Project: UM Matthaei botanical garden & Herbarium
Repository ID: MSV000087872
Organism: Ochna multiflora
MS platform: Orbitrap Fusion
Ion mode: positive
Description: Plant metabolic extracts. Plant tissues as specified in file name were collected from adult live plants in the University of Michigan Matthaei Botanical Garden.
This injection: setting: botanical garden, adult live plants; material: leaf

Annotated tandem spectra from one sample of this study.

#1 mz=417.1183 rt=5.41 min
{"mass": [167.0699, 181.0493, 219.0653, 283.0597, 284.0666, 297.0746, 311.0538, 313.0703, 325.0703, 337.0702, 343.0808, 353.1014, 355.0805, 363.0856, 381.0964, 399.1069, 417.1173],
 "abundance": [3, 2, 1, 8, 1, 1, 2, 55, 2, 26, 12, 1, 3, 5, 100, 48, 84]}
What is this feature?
The ion is C21H21O9+. Estimated probability 1.00.

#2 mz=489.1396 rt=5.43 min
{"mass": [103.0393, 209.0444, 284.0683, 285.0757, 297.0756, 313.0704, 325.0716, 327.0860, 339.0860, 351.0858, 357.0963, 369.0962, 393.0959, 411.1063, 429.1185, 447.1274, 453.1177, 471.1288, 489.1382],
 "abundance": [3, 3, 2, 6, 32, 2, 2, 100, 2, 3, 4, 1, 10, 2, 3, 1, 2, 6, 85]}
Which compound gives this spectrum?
C24H25O11+; most likely C24H24O11 as [M+H]+. No structure assigned. Estimated probability 0.98.
Ranked candidates for C24H24O11 [M+H]+: COc1cc(O)c2c(=O)cc(-c3ccc(O)cc3)oc2c1C1OC(COC(C)=O)C(O)C(O)C1O (in silico) 0.14; not listed 0.86

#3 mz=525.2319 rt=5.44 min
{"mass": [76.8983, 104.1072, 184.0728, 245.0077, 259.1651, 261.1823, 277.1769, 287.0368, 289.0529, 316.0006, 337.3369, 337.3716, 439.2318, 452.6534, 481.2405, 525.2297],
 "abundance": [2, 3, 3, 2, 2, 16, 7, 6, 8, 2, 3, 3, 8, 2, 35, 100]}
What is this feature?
C24H38NaO11+; most likely C24H38O11 as [M+Na]+. No structure assigned. Estimated probability 0.92.

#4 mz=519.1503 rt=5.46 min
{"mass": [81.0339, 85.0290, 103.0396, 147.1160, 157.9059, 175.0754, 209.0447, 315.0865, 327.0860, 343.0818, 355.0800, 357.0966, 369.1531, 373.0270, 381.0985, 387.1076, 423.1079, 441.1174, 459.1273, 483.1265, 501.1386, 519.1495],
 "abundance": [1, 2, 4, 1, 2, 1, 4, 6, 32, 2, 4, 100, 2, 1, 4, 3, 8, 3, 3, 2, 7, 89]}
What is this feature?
C25H27O12+; most likely C25H26O12 as [M+H]+. No structure assigned. Estimated probability 0.95.

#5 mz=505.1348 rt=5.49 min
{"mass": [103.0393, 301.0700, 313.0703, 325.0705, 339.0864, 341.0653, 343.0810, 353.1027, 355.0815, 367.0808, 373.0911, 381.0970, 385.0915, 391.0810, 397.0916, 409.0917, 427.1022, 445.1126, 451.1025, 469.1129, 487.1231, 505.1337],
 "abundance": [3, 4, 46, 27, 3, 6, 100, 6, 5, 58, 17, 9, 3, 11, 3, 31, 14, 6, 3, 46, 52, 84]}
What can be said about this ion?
Level 3: related to the [M+H]+ ion of Swertiajaponin, COc1cc2oc(-c3ccc(O)c(O)c3)cc(=O)c2c(O)c1C1OC(CO)C(O)C(O)C1O, with +C2H2O (+42.0106 Da). That gives C24H24O12 ([M+H]+). The link is tentative.

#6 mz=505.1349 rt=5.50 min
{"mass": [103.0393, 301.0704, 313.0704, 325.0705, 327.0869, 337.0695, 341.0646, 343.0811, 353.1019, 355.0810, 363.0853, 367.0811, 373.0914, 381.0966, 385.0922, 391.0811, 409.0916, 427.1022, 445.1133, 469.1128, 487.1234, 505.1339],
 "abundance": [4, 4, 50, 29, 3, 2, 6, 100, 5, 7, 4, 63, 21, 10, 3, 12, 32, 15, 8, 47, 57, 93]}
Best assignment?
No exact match. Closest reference: Swertiajaponin, COc1cc2oc(-c3ccc(O)c(O)c3)cc(=O)c2c(O)c1C1OC(CO)C(O)C(O)C1O ([M+H]+ 463.1235), shifted by +42.0106 (+C2H2O). So [M+H]+ of C24H24O12. Treat the relationship as a lead only.

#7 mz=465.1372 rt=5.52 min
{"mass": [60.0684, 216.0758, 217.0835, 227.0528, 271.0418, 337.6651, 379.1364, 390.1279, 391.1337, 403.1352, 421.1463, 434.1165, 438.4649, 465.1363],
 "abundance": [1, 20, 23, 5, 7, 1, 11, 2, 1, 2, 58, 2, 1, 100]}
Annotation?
C20H26NaO11+; most likely C20H26O11 as [M+Na]+. No structure assigned. Estimated probability 0.97.
Ranked candidates for C20H26O11 [M+Na]+: CC=Cc1cc(OC)c(OC2OC(COC(=O)CC(=O)O)C(O)C(O)C2O)c(OC)c1 (in silico) 0.18; not listed 0.82

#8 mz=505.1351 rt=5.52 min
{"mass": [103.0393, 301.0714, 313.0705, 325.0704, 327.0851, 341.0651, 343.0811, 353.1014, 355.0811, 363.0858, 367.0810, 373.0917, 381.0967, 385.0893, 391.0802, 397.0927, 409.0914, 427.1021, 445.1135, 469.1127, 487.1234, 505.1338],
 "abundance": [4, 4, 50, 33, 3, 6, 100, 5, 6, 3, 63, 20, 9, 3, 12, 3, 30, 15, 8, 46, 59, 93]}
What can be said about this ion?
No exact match. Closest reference: Swertiajaponin, COc1cc2oc(-c3ccc(O)c(O)c3)cc(=O)c2c(O)c1C1OC(CO)C(O)C(O)C1O ([M+H]+ 463.1235), shifted by +42.0106 (+C2H2O). Ion C24H25O12+, neutral C24H24O12. Treat the relationship as a lead only.

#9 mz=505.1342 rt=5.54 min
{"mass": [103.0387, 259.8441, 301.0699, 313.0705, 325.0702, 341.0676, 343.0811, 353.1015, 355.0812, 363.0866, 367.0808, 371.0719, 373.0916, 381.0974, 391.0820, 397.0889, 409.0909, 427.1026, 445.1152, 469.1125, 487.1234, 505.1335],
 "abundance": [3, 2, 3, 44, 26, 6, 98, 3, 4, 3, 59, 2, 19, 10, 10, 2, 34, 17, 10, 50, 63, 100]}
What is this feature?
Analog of Swertiajaponin (COc1cc2oc(-c3ccc(O)c(O)c3)cc(=O)c2c(O)c1C1OC(CO)C(O)C(O)C1O); mass difference +42.0106, +C2H2O. Likely C24H24O12, observed as [M+H]+. The link is tentative.

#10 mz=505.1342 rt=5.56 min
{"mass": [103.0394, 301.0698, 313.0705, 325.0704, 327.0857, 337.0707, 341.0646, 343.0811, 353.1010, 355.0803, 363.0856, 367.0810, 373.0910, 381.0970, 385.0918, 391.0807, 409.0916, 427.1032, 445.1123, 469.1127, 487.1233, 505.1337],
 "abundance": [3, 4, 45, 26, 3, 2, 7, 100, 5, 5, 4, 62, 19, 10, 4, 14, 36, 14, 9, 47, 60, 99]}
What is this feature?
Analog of Swertiajaponin (COc1cc2oc(-c3ccc(O)c(O)c3)cc(=O)c2c(O)c1C1OC(CO)C(O)C(O)C1O); mass difference +42.0106, +C2H2O. Likely C24H24O12, observed as [M+H]+. Treat the relationship as a lead only.

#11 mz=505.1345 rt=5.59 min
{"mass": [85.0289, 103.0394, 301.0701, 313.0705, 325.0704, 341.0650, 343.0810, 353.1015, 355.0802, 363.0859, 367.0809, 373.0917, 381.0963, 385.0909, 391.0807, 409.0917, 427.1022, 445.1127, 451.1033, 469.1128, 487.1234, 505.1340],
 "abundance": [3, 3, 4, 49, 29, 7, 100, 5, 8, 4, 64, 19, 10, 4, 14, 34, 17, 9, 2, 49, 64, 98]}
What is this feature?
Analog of Swertiajaponin (COc1cc2oc(-c3ccc(O)c(O)c3)cc(=O)c2c(O)c1C1OC(CO)C(O)C(O)C1O); mass difference +42.0106, +C2H2O. Likely C24H24O12, observed as [M+H]+. Treat the relationship as a lead only.

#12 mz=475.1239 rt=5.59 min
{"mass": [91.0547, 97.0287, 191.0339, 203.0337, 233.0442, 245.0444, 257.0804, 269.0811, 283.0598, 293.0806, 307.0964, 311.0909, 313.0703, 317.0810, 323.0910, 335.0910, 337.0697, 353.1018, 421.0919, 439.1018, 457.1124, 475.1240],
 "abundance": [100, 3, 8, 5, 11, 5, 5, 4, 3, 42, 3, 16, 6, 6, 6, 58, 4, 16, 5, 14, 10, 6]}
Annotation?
Tentative composition C23H23O11+. Estimated probability 0.83.

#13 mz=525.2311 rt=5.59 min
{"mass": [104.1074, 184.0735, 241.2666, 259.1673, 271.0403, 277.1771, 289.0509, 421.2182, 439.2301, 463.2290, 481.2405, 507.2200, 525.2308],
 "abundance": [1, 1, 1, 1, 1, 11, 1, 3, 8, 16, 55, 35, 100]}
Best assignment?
C24H38NaO11+; most likely C24H38O11 as [M+Na]+. No structure assigned. Estimated probability 0.95.

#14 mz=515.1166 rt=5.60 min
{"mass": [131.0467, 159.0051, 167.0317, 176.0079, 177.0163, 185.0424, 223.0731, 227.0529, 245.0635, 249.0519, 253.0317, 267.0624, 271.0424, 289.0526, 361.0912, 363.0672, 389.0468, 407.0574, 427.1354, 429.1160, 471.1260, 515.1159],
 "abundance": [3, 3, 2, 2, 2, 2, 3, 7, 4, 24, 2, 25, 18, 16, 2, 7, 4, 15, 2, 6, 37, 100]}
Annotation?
C23H24NaO12+; most likely C23H24O12 as [M+Na]+. No structure assigned. Estimated probability 0.99.
Ranked candidates for C23H24O12 [M+Na]+: O=C(O)CC(=O)OCC1OC(Oc2cccc(O)c2C(=O)OCc2ccccc2)C(O)C(O)C1O (in silico) 0.16; not listed 0.84

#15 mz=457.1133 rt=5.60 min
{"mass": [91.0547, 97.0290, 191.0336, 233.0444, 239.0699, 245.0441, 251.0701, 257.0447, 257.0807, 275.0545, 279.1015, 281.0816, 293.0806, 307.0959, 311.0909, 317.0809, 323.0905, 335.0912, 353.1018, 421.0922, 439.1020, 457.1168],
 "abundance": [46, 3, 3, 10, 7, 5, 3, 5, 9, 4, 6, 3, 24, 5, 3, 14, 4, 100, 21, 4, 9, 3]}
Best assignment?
Tentative composition C23H21O10+. Estimated probability 0.51.

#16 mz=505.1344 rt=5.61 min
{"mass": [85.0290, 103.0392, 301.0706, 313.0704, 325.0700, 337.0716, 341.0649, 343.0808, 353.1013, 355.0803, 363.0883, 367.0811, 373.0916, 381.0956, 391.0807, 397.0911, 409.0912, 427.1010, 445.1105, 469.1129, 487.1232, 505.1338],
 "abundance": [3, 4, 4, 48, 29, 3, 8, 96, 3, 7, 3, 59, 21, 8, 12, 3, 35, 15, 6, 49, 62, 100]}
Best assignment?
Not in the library, but it fragments like Swertiajaponin (COc1cc2oc(-c3ccc(O)c(O)c3)cc(=O)c2c(O)c1C1OC(CO)C(O)C(O)C1O) offset by +42.0106 = +C2H2O. Formula C24H24O12, [M+H]+. The link is tentative.

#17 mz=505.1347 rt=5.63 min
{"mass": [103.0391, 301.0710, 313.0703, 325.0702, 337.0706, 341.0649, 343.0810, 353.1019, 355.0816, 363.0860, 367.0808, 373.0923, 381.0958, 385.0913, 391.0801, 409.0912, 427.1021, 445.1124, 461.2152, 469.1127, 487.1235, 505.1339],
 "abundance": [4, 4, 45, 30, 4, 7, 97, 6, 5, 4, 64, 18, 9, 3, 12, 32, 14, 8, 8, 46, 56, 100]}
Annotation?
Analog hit: Swertiajaponin | COc1cc2oc(-c3ccc(O)c(O)c3)cc(=O)c2c(O)c1C1OC(CO)C(O)C(O)C1O | [M+H]+ | delta +42.0106 | +C2H2O. Formula C24H24O12, [M+H]+. The link is tentative.

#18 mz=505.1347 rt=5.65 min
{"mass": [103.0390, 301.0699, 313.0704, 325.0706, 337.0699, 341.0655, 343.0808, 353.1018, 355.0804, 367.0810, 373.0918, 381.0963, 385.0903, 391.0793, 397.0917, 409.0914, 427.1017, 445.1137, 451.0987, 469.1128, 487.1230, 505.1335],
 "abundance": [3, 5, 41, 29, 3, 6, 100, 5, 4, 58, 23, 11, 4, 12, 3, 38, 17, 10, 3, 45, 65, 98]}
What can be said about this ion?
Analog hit: Swertiajaponin | COc1cc2oc(-c3ccc(O)c(O)c3)cc(=O)c2c(O)c1C1OC(CO)C(O)C(O)C1O | [M+H]+ | delta +42.0106 | +C2H2O. Likely C24H24O12, observed as [M+H]+. The formula is firmer than the structure.

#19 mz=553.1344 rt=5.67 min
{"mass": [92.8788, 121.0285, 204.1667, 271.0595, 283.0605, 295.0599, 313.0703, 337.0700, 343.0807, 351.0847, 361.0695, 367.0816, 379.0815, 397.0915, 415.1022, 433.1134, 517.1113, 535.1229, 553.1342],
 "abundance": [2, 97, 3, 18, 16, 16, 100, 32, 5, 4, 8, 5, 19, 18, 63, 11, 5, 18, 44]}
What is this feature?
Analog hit: Vitexin 2''-O-p-coumarate | O=C(C=Cc1ccc(O)cc1)OC1C(c2c(O)cc(O)c3c(=O)cc(-c4ccc(O)cc4)oc23)OC(CO)C(O)C1O | [M+H]+ | delta -26.0157 | -C2H2. Ion C28H25O12+, neutral C28H24O12. The formula is firmer than the structure.

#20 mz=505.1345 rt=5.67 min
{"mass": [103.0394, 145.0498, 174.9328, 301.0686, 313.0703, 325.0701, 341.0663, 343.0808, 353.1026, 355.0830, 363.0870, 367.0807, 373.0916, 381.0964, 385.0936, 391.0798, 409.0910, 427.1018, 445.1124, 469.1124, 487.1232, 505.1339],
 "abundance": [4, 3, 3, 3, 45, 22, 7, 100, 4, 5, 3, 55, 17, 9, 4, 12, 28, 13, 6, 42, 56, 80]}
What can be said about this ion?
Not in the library, but it fragments like Swertiajaponin (COc1cc2oc(-c3ccc(O)c(O)c3)cc(=O)c2c(O)c1C1OC(CO)C(O)C(O)C1O) offset by +42.0106 = +C2H2O. So [M+H]+ of C24H24O12. The link is tentative.

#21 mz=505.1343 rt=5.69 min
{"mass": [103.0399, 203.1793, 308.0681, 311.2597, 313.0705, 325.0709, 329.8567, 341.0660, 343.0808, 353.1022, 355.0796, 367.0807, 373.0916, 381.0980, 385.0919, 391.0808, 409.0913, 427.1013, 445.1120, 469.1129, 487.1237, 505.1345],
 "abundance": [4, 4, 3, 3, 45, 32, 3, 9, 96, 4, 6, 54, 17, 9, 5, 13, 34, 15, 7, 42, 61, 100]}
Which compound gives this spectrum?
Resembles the [M+H]+ spectrum of Swertiajaponin (COc1cc2oc(-c3ccc(O)c(O)c3)cc(=O)c2c(O)c1C1OC(CO)C(O)C(O)C1O, m/z 463.1235); the precursor differs by +C2H2O. Likely C24H24O12, observed as [M+H]+. The link is tentative.

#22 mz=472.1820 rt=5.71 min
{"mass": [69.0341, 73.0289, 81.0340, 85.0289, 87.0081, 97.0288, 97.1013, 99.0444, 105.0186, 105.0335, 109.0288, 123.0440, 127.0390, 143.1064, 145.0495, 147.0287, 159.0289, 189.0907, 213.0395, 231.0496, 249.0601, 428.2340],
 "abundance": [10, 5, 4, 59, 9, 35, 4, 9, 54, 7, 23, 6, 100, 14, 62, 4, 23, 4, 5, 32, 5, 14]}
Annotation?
C21H30NO11+; most likely C21H26O11 as [M+NH4]+. No structure assigned. Estimated probability 0.99.

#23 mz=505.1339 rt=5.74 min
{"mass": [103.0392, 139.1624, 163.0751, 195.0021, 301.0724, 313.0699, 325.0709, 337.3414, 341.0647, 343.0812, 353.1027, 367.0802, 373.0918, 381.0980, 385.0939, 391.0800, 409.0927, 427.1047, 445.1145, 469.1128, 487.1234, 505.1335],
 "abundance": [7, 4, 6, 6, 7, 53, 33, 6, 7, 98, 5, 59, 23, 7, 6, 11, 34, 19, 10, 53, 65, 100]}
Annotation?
C24H25O12+; most likely C24H24O12 as [M+H]+. No structure assigned. Estimated probability 0.99.

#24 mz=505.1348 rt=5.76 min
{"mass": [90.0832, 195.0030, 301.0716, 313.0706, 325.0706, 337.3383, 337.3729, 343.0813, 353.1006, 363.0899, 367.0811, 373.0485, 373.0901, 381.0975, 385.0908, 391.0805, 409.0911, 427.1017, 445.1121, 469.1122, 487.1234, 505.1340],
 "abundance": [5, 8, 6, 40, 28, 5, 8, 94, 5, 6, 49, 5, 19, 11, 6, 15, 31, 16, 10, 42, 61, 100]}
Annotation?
C24H25O12+; most likely C24H24O12 as [M+H]+. No structure assigned. Estimated probability 0.99.

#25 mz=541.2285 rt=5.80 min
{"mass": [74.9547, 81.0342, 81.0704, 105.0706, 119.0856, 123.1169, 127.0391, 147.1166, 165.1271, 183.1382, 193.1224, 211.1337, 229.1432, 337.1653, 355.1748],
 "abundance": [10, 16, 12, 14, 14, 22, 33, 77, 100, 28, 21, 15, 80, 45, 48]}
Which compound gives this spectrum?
Tentative composition C26H37O12+. Estimated probability 0.81.
